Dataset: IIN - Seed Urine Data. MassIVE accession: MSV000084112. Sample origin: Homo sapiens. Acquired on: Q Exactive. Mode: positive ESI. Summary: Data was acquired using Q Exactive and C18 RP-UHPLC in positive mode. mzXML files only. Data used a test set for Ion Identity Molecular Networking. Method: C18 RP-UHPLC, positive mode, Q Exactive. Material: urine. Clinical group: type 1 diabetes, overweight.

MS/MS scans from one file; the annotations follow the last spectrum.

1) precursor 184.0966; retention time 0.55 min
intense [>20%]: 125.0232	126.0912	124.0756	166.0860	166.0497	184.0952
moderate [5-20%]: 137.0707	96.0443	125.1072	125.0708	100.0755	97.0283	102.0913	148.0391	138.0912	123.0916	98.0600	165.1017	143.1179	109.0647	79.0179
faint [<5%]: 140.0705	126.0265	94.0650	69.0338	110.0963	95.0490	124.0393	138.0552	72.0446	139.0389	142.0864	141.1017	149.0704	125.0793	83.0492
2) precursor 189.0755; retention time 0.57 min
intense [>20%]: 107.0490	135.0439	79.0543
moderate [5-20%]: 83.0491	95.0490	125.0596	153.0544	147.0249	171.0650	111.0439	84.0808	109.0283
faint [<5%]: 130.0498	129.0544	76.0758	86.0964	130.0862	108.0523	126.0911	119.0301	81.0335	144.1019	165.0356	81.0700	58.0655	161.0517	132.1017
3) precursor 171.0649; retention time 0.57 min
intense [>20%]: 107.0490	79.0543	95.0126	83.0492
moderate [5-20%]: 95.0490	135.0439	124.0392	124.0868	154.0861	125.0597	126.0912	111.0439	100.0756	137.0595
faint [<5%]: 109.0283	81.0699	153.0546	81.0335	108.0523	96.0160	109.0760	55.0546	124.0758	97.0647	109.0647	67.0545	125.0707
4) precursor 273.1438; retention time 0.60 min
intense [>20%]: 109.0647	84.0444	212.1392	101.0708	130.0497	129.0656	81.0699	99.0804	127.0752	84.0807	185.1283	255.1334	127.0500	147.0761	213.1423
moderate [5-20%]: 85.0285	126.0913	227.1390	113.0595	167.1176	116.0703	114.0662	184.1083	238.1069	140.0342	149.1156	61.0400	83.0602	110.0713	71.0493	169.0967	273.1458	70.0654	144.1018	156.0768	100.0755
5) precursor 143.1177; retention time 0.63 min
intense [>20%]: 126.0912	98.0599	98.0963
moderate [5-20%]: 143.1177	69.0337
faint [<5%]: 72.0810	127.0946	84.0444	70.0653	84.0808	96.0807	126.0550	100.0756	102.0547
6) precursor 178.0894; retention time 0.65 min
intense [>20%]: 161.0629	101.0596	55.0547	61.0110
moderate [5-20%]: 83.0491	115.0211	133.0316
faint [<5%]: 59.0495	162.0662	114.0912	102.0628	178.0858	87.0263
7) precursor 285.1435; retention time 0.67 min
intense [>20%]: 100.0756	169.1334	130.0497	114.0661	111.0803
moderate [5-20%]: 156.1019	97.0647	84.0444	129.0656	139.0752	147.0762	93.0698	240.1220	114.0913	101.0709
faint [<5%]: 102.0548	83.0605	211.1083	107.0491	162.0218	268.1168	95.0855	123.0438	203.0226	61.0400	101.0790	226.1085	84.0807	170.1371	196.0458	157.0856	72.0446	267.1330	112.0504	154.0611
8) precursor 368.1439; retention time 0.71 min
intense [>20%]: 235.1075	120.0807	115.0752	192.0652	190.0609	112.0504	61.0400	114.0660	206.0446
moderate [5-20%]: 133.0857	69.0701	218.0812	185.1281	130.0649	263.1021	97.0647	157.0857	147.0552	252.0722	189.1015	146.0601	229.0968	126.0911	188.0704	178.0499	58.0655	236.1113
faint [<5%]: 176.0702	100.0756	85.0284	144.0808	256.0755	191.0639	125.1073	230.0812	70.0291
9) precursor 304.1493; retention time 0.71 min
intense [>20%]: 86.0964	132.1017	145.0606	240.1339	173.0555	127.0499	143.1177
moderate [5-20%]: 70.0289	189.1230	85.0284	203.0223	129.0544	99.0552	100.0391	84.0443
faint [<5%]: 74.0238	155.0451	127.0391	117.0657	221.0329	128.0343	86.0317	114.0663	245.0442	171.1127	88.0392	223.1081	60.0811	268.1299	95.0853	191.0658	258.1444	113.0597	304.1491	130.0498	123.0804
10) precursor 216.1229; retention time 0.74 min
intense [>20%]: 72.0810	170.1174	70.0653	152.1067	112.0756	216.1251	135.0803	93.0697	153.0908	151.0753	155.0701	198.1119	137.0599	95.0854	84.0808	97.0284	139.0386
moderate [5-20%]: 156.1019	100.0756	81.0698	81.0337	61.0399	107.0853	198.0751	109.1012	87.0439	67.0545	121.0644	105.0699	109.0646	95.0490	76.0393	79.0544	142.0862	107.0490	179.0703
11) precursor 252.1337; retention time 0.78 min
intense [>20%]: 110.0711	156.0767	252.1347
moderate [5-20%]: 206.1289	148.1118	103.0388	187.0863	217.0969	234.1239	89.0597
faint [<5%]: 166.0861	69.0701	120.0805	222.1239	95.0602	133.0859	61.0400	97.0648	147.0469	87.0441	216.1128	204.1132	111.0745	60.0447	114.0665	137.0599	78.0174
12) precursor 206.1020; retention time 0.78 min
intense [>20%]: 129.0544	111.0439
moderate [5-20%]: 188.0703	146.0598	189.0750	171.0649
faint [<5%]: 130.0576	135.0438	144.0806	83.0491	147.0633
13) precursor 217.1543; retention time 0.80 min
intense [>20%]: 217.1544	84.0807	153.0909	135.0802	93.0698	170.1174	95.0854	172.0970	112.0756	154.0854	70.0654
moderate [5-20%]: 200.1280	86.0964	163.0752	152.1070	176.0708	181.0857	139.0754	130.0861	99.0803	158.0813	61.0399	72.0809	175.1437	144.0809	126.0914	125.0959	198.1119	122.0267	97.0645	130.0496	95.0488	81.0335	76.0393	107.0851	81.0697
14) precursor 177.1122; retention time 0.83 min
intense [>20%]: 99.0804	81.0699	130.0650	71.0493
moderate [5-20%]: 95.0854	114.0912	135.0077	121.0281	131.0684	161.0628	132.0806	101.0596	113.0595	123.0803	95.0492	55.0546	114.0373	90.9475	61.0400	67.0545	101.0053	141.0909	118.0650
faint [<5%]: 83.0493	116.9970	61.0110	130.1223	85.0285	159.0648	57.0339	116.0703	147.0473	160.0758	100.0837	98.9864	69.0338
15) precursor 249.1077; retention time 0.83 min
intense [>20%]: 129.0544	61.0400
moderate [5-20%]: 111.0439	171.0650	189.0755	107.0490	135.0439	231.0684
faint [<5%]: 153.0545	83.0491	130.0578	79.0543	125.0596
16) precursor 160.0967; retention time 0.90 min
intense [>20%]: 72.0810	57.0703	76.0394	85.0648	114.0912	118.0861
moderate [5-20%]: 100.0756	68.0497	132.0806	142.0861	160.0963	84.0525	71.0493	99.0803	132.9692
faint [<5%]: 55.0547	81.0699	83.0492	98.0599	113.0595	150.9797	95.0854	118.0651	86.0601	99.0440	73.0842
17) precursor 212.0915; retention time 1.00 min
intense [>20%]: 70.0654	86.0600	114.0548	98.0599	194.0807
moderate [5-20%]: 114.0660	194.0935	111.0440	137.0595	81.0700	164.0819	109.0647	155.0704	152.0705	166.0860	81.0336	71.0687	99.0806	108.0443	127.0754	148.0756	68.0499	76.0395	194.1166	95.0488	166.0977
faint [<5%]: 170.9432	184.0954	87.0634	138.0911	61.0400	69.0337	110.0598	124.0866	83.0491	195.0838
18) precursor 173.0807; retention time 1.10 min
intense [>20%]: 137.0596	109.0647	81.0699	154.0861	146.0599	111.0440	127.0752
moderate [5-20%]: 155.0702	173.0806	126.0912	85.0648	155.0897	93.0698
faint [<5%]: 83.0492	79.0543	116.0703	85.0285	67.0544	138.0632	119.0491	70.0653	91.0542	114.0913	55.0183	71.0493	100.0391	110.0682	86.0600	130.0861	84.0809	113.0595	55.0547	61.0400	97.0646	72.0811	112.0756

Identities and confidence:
1 (184.0966): Composition C9H14NO3+; not identified further.
Peak assignments: 69.0338: C4H5O+ loss of C5H9NO2; 79.0179: C5H3O+ loss of C4H11NO2; 94.0650: C6H8N+ loss of C3H6O3; 95.0490: C6H7O+ loss of C3H7NO2; 96.0443: C5H6NO+ loss of C4H8O2; 97.0283: C5H5O2+ loss of C4H9NO; 98.0600: C5H8NO+ loss of C4H6O2; 100.0755: C5H10NO+ loss of C4H4O2; 102.0913: C5H12NO+ loss of C4H2O2; 109.0647: C7H9O+ loss of C2H5NO2; 110.0963: C7H12N+ loss of C2H2O3; 124.0393: C6H6NO2+ loss of C3H8O; 124.0756: C7H10NO+ loss of C2H4O2; 125.0232: C6H5O3+ loss of C3H9N; 126.0912: C7H12NO+ loss of C2H2O2; 138.0552: C7H8NO2+ loss of C2H6O; 138.0912: C8H12NO+ loss of CH2O2; 140.0705: C7H10NO2+ loss of C2H4O; 166.0860: C9H12NO2+ loss of H2O; 184.0952: precursor
2 (189.0755): Composition C8H13O5+; not identified further.
Peak assignments: 79.0543: C6H7+ loss of C2H6O5; 83.0491: C5H7O+ loss of C3H6O4; 95.0490: C6H7O+ loss of C2H6O4; 107.0490: C7H7O+ loss of CH6O4; 109.0283: C6H5O2+ loss of C2H8O3; 111.0439: C6H7O2+ loss of C2H6O3; 125.0596: C7H9O2+ loss of CH2O2 + H2O; 129.0544: C6H9O3+ loss of C2H4O2; 135.0439: C8H7O2+ loss of 3 H2O; 153.0544: C8H9O3+ loss of 2 H2O; 171.0650: C8H11O4+ loss of H2O
3 (171.0649): Composition C8H11O4+; not identified further.
Peak assignments: 79.0543: C6H7+ loss of C2H4O4; 81.0335: C5H5O+ loss of C3H6O3; 81.0699: C6H9+ loss of C2H2O4; 83.0492: C5H7O+ loss of C3H4O3; 95.0126: C5H3O2+ loss of C3H8O2; 95.0490: C6H7O+ loss of C2H4O3; 107.0490: C7H7O+ loss of CH2O2 + H2O; 109.0283: C6H5O2+ loss of C2H6O2; 111.0439: C6H7O2+ loss of C2H4O2; 125.0597: C7H9O2+ loss of CH2O2; 135.0439: C8H7O2+ loss of 2 H2O; 153.0546: C8H9O3+ loss of H2O
4 (273.1438): C12H21N2O5+; most likely C12H20N2O5 as [M+H]+. No structure assigned. Class: Carboxylic acids and derivatives.
Peak assignments: 70.0654: C4H8N+; 71.0493: C4H7O+; 81.0699: C6H9+ loss of C6H12N2O5; 83.0602: C4H7N2+ loss of C8H14O5; 84.0444: C4H6NO+ loss of C8H15NO4; 84.0807: C5H10N+ loss of C7H11NO5; 85.0285: C4H5O2+ loss of C8H16N2O3; 99.0804: C6H11O+ loss of C6H10N2O4; 100.0755: C5H10NO+ loss of C7H11NO4; 101.0708: C4H9N2O+ loss of C8H12O4; 109.0647: C7H9O+ loss of C5H12N2O4; 113.0595: C6H9O2+ loss of C6H12N2O3; 116.0703: C5H10NO2+ loss of C7H11NO3; 126.0913: C7H12NO+ loss of C5H9NO4; 127.0500: C5H7N2O2+ loss of C7H14O3; 127.0752: C7H11O2+ loss of C5H10N2O3; 129.0656: C5H9N2O2+ loss of C7H12O3; 130.0497: C5H8NO3+ loss of C7H13NO2; 140.0342: C6H6NO3+ loss of C6H15NO2; 144.1018: C7H14NO2+ loss of C5H7NO3; 147.0761: C5H11N2O3+ loss of C7H10O2; 167.1176: C9H15N2O+ loss of C3H6O4; 169.0967: C8H13N2O2+ loss of C4H8O3; 185.1283: C9H17N2O2+ loss of C3H4O3; 227.1390: C11H19N2O3+ loss of CH2O2; 238.1069: C12H16NO4+ loss of H2O + NH3; 255.1334: C12H19N2O4+ loss of H2O; 273.1458: precursor
5 (143.1177): Composition C7H15N2O+; not identified further. Possibly formed in the source.
Peak assignments: 69.0337: C4H5O+ loss of C3H10N2; 72.0810: C4H10N+ loss of C3H5NO; 84.0444: C4H6NO+ loss of C3H9N; 98.0599: C5H8NO+ loss of C2H7N; 98.0963: C6H12N+ loss of CH3NO; 126.0912: C7H12NO+ loss of NH3; 143.1177: precursor
6 (178.0894): Composition C7H16NO2S+; not identified further.
Peak assignments: 55.0547: C4H7+ loss of C3H9NO2S; 59.0495: C3H7O+ loss of C4H9NOS; 61.0110: C2H5S+ loss of C5H11NO2; 83.0491: C5H7O+ loss of C2H9NOS; 101.0596: C5H9O2+ loss of C2H7NS; 115.0211: C5H7OS+ loss of C2H9NO; 133.0316: C5H9O2S+ loss of C2H7N; 161.0629: C7H13O2S+ loss of NH3
7 (285.1435): Best ion formula, uncertain: C13H21N2O5+.
Peak assignments: 84.0444: C4H6NO+; 93.0698: C7H9+ loss of C6H12N2O5; 97.0647: C6H9O+ loss of C7H12N2O4; 100.0756: C5H10NO+ loss of C8H11NO4; 101.0709: C4H9N2O+ loss of C9H12O4; 102.0548: C4H8NO2+ loss of C9H13NO3; 111.0803: C7H11O+ loss of C6H10N2O4; 114.0913: C6H12NO+ loss of C7H9NO4; 129.0656: C5H9N2O2+ loss of C8H12O3; 130.0497: C5H8NO3+ loss of C8H13NO2; 139.0752: C8H11O2+ loss of C5H10N2O3; 147.0762: C5H11N2O3+ loss of C8H10O2; 156.1019: C8H14NO2+ loss of C5H7NO3; 169.1334: C9H17N2O+ loss of C4H4O4; 240.1220: C12H18NO4+ loss of CH3NO
8 (368.1439): C16H22N3O7+; most likely C16H21N3O7 as [M+H]+. No structure assigned.
Peak assignments: 58.0655: C3H8N+; 69.0701: C5H9+; 85.0284: C4H5O2+; 97.0647: C6H9O+; 100.0756: C5H10NO+; 112.0504: C4H6N3O+; 114.0660: C4H8N3O+; 115.0752: C6H11O2+; 120.0807: C8H10N+; 126.0911: C7H12NO+; 130.0649: C9H8N+; 133.0857: C6H13O3+; 144.0808: C10H10N+; 146.0601: C9H8NO+; 147.0552: C8H7N2O+; 157.0857: C8H13O3+; 176.0702: C10H10NO2+ loss of C6H12N2O5; 178.0499: C9H8NO3+ loss of C7H14N2O4; 185.1281: C9H17N2O2+ loss of C7H5NO5; 188.0704: C11H10NO2+ loss of C5H12N2O5; 189.1015: C11H13N2O+ loss of C5H9NO6; 190.0609: C9H8N3O2+ loss of C7H14O5; 192.0652: C10H10NO3+ loss of C6H12N2O4; 206.0446: C10H8NO4+ loss of C6H14N2O3; 218.0812: C12H12NO3+ loss of C4H10N2O4; 229.0968: C13H13N2O2+ loss of C3H9NO5; 235.1075: C12H15N2O3+ loss of C4H7NO4; 263.1021: C13H15N2O4+ loss of C3H7NO3
Possible structures for C16H21N3O7 [M+H]+ (probability): Asp-Phe-Ser, NC(CC(=O)O)C(=O)NC(Cc1ccccc1)C(=O)NC(CO)C(=O)O 0.49; Phe-Asp-Ser, NC(Cc1ccccc1)C(=O)NC(CC(=O)O)C(=O)NC(CO)C(=O)O 0.04; not listed 0.47
9 (304.1493): C12H22N3O6+; most likely C12H21N3O6 as [M+H]+. No structure assigned. Class: Polypeptides.
Peak assignments: 70.0289: C3H4NO+; 74.0238: C2H4NO2+; 84.0443: C4H6NO+; 85.0284: C4H5O2+; 86.0964: C5H12N+; 99.0552: C4H7N2O+; 100.0391: C4H6NO2+; 117.0657: C4H9N2O2+ loss of C8H13NO4; 127.0391: C6H7O3+ loss of C6H15N3O3; 127.0499: C5H7N2O2+ loss of C7H15NO4; 128.0343: C5H6NO3+ loss of C7H16N2O3; 132.1017: C6H14NO2+ loss of C6H8N2O4; 143.1177: C7H15N2O+ loss of C5H7NO5; 145.0606: C5H9N2O3+ loss of C7H13NO3; 155.0451: C6H7N2O3+ loss of C6H15NO3; 173.0555: C6H9N2O4+ loss of C6H13NO2; 189.1230: C8H17N2O3+ loss of C4H5NO3; 240.1339: C11H18N3O3+ loss of CH2O2 + H2O; 304.1491: precursor
Possible structures for C12H21N3O6 [M+H]+ (probability): Asp-Gly-Leu, CC(C)CC(NC(=O)CNC(=O)C(N)CC(=O)O)C(=O)O 0.16; Asp-Gly-Ile, CCC(C)C(NC(=O)CNC(=O)C(N)CC(=O)O)C(=O)O 0.09; not listed 0.75
10 (216.1229): Composition C10H18NO4+; not identified further.
Peak assignments: 67.0545: C5H7+ loss of C5H11NO4; 70.0653: C4H8N+ loss of C6H10O4; 72.0810: C4H10N+ loss of C6H8O4; 76.0393: C2H6NO2+ loss of C8H12O2; 79.0544: C6H7+ loss of C4H11NO4; 81.0337: C5H5O+ loss of C5H13NO3; 81.0698: C6H9+ loss of C4H9NO4; 84.0808: C5H10N+ loss of C5H8O4; 87.0439: C4H7O2+ loss of C6H11NO2; 93.0697: C7H9+ loss of C3H9NO4; 95.0490: C6H7O+ loss of C4H11NO3; 95.0854: C7H11+ loss of C3H7NO4; 97.0284: C5H5O2+ loss of C5H13NO2; 100.0756: C5H10NO+ loss of C5H8O3; 105.0699: C8H9+ loss of C2H9NO4; 107.0490: C7H7O+ loss of C3H11NO3; 107.0853: C8H11+ loss of C2H7NO4; 109.0646: C7H9O+ loss of C3H9NO3; 109.1012: C8H13+ loss of C2H5NO4; 112.0756: C6H10NO+ loss of C4H8O3; 121.0644: C8H9O+ loss of C2H9NO3; 135.0803: C9H11O+ loss of CH7NO3; 137.0599: C8H9O2+ loss of C2H9NO2; 139.0386: C7H7O3+ loss of C3H11NO; 142.0862: C7H12NO2+ loss of C3H6O2; 151.0753: C9H11O2+ loss of CH7NO2; 152.1067: C9H14NO+ loss of CH2O2 + H2O; 153.0908: C9H13O2+ loss of CH5NO2; 155.0701: C8H11O3+ loss of C2H7NO; 156.1019: C8H14NO2+ loss of C2H4O2; 170.1174: C9H16NO2+ loss of CH2O2; 198.1119: C10H16NO3+ loss of H2O; 216.1251: precursor
11 (252.1337): C12H18N3O3+; most likely C12H17N3O3 as [M+H]+. No structure assigned. Class: Carboxylic acids and derivatives.
Peak assignments: 69.0701: C5H9+ loss of C7H9N3O3; 103.0388: C4H7O3+ loss of C8H11N3; 110.0711: C5H8N3+ loss of C7H10O3; 120.0805: C8H10N+ loss of C4H8N2O3; 148.1118: C10H14N+ loss of C2H4N2O3; 156.0767: C6H10N3O2+ loss of C6H8O; 166.0861: C9H12NO2+ loss of C3H6N2O; 187.0863: C11H11N2O+ loss of CH7NO2; 206.1289: C11H16N3O+ loss of CH2O2; 217.0969: C12H13N2O2+ loss of H2O + NH3; 234.1239: C12H16N3O2+ loss of H2O; 252.1347: precursor
Possible structures for C12H17N3O3 [M+H]+ (probability): CCCC=CC(=O)NC(Cc1cnc[nH]1)C(=O)O (in silico) 0.17; not listed 0.83
12 (206.1020): Composition C8H16NO5+; not identified further.
Peak assignments: 111.0439: C6H7O2+ loss of C2H9NO3; 129.0544: C6H9O3+ loss of C2H7NO2; 171.0649: C8H11O4+ loss of H2O + NH3; 189.0750: C8H13O5+ loss of NH3
13 (217.1543): Best ion formula, uncertain: C10H21N2O3+.
Peak assignments: 70.0654: C4H8N+ loss of C6H13NO3; 72.0809: C4H10N+ loss of C6H11NO3; 76.0393: C2H6NO2+ loss of C8H15NO; 81.0335: C5H5O+ loss of C5H16N2O2; 81.0697: C6H9+ loss of C4H12N2O3; 84.0807: C5H10N+ loss of C5H11NO3; 86.0964: C5H12N+ loss of C5H9NO3; 93.0698: C7H9+ loss of C3H12N2O3; 95.0488: C6H7O+ loss of C4H14N2O2; 95.0854: C7H11+ loss of C3H10N2O3; 97.0645: C6H9O+ loss of C4H12N2O2; 99.0803: C6H11O+ loss of C4H10N2O2; 107.0851: C8H11+ loss of C2H10N2O3; 112.0756: C6H10NO+ loss of C4H11NO2; 125.0959: C8H13O+ loss of C2H8N2O2; 126.0914: C7H12NO+ loss of C3H9NO2; 130.0496: C5H8NO3+ loss of C5H13N; 130.0861: C6H12NO2+ loss of C4H9NO; 135.0802: C9H11O+ loss of CH10N2O2; 139.0754: C8H11O2+ loss of C2H10N2O; 152.1070: C9H14NO+ loss of CH7NO2; 153.0909: C9H13O2+ loss of CH8N2O; 154.0854: C8H12NO2+ loss of C2H9NO; 158.0813: C7H12NO3+ loss of C3H9N; 170.1174: C9H16NO2+ loss of CH5NO; 172.0970: C8H14NO3+ loss of C2H7N; 175.1437: C8H19N2O2+ loss of C2H2O; 200.1280: C10H18NO3+ loss of NH3; 217.1544: precursor
14 (177.1122): C8H17O4+; most likely C8H16O4 as [M+H]+. No structure assigned.
Peak assignments: 55.0546: C4H7+ loss of C4H10O4; 67.0545: C5H7+ loss of C3H10O4; 71.0493: C4H7O+ loss of C4H10O3; 81.0699: C6H9+ loss of C2H8O4; 83.0493: C5H7O+ loss of C3H10O3; 95.0492: C6H7O+ loss of C2H10O3; 95.0854: C7H11+ loss of CH6O4; 99.0804: C6H11O+ loss of C2H6O3; 101.0596: C5H9O2+ loss of C3H8O2; 113.0595: C6H9O2+ loss of C2H8O2; 123.0803: C8H11O+ loss of 3 H2O; 141.0909: C8H13O2+ loss of 2 H2O
15 (249.1077): C9H17N2O6+; most likely C9H16N2O6 as [M+H]+. No structure assigned.
Peak assignments: 83.0491: C5H7O+ loss of C4H10N2O5; 107.0490: C7H7O+ loss of C2H10N2O5; 111.0439: C6H7O2+ loss of C3H10N2O4; 129.0544: C6H9O3+ loss of C3H8N2O3; 135.0439: C8H7O2+ loss of CH10N2O4; 153.0545: C8H9O3+ loss of CH8N2O3; 171.0650: C8H11O4+ loss of CH6N2O2; 189.0755: C8H13O5+ loss of CH4N2O
16 (160.0967): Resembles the [M+H]+ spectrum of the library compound (CCCCC(=O)NC(CCC)C(=O)O, m/z 202.1438); the precursor differs by -C3H6. Formula C7H13NO3, [M+H]+. The scaffold is a hypothesis.
Peak assignments: 55.0547: C4H7+ loss of C3H7NO3; 57.0703: C4H9+ loss of C3H5NO3; 72.0810: C4H10N+ loss of C3H4O3; 76.0394: C2H6NO2+ loss of C5H8O; 81.0699: C6H9+ loss of CH5NO3; 83.0492: C5H7O+ loss of C2H7NO2; 85.0648: C5H9O+ loss of C2H5NO2; 86.0601: C4H8NO+ loss of C3H6O2; 99.0440: C5H7O2+ loss of C2H7NO; 114.0912: C6H12NO+ loss of CH2O2; 118.0861: C5H12NO2+ loss of C2H2O; 142.0861: C7H12NO2+ loss of H2O; 160.0963: precursor
17 (212.0915): Composition C10H14NO4+; not identified further.
Peak assignments: 68.0499: C4H6N+ loss of C6H8O4; 69.0337: C4H5O+ loss of C6H9NO3; 70.0654: C4H8N+ loss of C6H6O4; 76.0395: C2H6NO2+ loss of C8H8O2; 81.0336: C5H5O+ loss of C5H9NO3; 81.0700: C6H9+ loss of C4H5NO4; 86.0600: C4H8NO+ loss of C6H6O3; 95.0488: C6H7O+ loss of C4H7NO3; 98.0599: C5H8NO+ loss of C5H6O3; 99.0806: C6H11O+ loss of C4H3NO3; 108.0443: C6H6NO+ loss of C4H8O3; 109.0647: C7H9O+ loss of C3H5NO3; 110.0598: C6H8NO+ loss of C4H6O3; 111.0440: C6H7O2+ loss of C4H7NO2; 114.0548: C5H8NO2+ loss of C5H6O2; 127.0754: C7H11O2+ loss of C3H3NO2; 137.0595: C8H9O2+ loss of C2H5NO2; 138.0911: C8H12NO+ loss of C2H2O3; 148.0756: C9H10NO+ loss of CH2O2 + H2O; 152.0705: C8H10NO2+ loss of C2H4O2; 155.0704: C8H11O3+ loss of C2H3NO; 166.0860: C9H12NO2+ loss of CH2O2; 194.0807: C10H12NO3+ loss of H2O
18 (173.0807): Composition C8H13O4+; not identified further.
Peak assignments: 67.0544: C5H7+ loss of C3H6O4; 79.0543: C6H7+ loss of C2H6O4; 81.0699: C6H9+ loss of C2H4O4; 83.0492: C5H7O+ loss of C3H6O3; 85.0285: C4H5O2+ loss of C4H8O2; 85.0648: C5H9O+ loss of C3H4O3; 93.0698: C7H9+ loss of CH4O4; 109.0647: C7H9O+ loss of CH2O2 + H2O; 111.0440: C6H7O2+ loss of C2H6O2; 119.0491: C8H7O+ loss of 3 H2O; 127.0752: C7H11O2+ loss of CH2O2; 137.0596: C8H9O2+ loss of 2 H2O; 155.0702: C8H11O3+ loss of H2O; 173.0806: precursor
